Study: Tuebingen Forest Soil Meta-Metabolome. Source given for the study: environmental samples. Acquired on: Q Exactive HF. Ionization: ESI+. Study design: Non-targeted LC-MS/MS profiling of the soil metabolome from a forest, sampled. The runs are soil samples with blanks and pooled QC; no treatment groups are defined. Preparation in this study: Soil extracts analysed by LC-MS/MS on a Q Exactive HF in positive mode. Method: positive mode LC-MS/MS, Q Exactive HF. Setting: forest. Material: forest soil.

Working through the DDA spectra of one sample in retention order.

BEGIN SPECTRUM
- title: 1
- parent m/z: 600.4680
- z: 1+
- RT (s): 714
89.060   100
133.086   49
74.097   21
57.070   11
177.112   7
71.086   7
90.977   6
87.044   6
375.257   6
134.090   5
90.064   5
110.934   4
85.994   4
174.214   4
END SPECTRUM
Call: The ion is C30H66NO10+. Class: Organooxygen compounds.
Annotated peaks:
m/z 177.112 C8H17O4+
m/z 89.060 C4H9O2+
m/z 87.044 C4H7O2+
m/z 71.086 C5H11+
m/z 57.070 C4H9+

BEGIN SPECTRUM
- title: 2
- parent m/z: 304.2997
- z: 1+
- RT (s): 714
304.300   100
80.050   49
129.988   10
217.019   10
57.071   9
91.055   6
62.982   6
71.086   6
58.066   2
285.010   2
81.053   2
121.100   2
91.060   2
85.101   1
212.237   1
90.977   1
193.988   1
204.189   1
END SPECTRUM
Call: [M]+ of C21H38N: Cetylpyridinium, CCCCCCCCCCCCCCCC[n+]1ccccc1, or an isomer much like it. Class: Pyridines and derivatives.
Chance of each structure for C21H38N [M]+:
Cetylpyridinium, CCCCCCCCCCCCCCCC[n+]1ccccc1 (91%)
none of these (9%)
Annotated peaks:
m/z 304.300 C21H38N+ precursor
m/z 91.055 C7H7+
m/z 80.050 C5H6N+
m/z 71.086 C5H11+
m/z 58.066 C3H8N+
m/z 57.071 C4H9+

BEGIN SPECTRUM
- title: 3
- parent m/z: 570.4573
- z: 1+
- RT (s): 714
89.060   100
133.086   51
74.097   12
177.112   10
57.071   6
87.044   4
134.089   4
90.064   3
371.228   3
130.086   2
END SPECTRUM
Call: C29H64NO9+; most likely C29H60O9 as [M+NH4]+. No structure assigned. Class: Organooxygen compounds.
Chance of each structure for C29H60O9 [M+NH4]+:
CCCCCCCCCCCC(C)OCCOCCOCCOCCOCCOCCOCCOCCO (26%)
CCCCCCCCCCCCCOCCOCCOCCOCCOCCOCCOCCOCCO (14%)
CCCCCCCCCCC(CC)OCCOCCOCCOCCOCCOCCOCCOCCO (in silico) (4%)
CCCCCCC(CCCCCC)OCCOCCOCCOCCOCCOCCOCCOCCO (in silico) (3%)
none of these (53%)
Annotated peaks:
m/z 177.112 C8H17O4+
m/z 89.060 C4H9O2+
m/z 87.044 C4H7O2+
m/z 57.071 C4H9+

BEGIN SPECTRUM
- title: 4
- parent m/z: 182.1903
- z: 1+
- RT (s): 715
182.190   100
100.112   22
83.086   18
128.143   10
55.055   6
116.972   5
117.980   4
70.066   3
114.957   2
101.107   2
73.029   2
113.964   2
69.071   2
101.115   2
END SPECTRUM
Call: The ion is C12H24N+. Class: Organonitrogen compounds.
Annotated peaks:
m/z 182.190 C12H24N+ precursor
m/z 128.143 C8H18N+
m/z 100.112 C6H14N+
m/z 83.086 C6H11+
m/z 70.066 C4H8N+
m/z 69.071 C5H9+
m/z 55.055 C4H7+

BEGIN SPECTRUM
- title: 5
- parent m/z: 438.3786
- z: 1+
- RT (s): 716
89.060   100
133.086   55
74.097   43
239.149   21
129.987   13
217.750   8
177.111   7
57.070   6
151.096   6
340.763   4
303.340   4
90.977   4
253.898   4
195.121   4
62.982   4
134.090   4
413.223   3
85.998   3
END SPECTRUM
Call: The ion is C23H52NO6+. Class: Organooxygen compounds.
Annotated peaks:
m/z 239.149 C10H23O6+
m/z 151.096 C6H15O4+
m/z 57.070 C4H9+

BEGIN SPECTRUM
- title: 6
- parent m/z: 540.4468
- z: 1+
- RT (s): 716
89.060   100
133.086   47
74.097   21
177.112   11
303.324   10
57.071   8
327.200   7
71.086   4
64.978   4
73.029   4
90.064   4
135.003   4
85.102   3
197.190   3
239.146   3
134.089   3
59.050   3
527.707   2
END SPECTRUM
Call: The ion is C28H62NO8+. Class: Organooxygen compounds.
Annotated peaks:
m/z 71.086 C5H11+
m/z 57.071 C4H9+

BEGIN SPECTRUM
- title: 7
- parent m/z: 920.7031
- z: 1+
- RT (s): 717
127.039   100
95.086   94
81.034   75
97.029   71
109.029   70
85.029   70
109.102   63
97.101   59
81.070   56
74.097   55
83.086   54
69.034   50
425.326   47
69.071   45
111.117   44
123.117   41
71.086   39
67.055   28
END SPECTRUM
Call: The ion is C50H98NO13+. Class: Saccharolipids.
Annotated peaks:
m/z 425.326 C25H45O5+
m/z 127.039 C6H7O3+
m/z 123.117 C9H15+
m/z 111.117 C8H15+
m/z 109.102 C8H13+
m/z 109.029 C6H5O2+
m/z 97.101 C7H13+
m/z 97.029 C5H5O2+
m/z 95.086 C7H11+
m/z 85.029 C4H5O2+
m/z 83.086 C6H11+
m/z 81.070 C6H9+
m/z 81.034 C5H5O+
m/z 71.086 C5H11+
m/z 69.071 C5H9+
m/z 69.034 C4H5O+
m/z 67.055 C5H7+

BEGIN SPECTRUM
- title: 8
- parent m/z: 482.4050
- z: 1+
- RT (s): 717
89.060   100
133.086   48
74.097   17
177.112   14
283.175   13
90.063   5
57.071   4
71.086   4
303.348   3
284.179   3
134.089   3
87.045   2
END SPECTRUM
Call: C25H56NO7+; most likely C25H52O7 as [M+NH4]+. No structure assigned. Class: Organooxygen compounds.
Chance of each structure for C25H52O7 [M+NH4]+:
CCCCCCCCCCCCCOCCOCCOCCOCCOCCOCCO (21%)
CCCCCCCCCCCC(C)OCCOCCOCCOCCOCCOCCO (in silico) (12%)
CC(C)CCCCCCCCCCOCCOCCOCCOCCOCCOCCO (3%)
none of these (64%)
Annotated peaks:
m/z 283.175 C12H27O7+
m/z 57.071 C4H9+
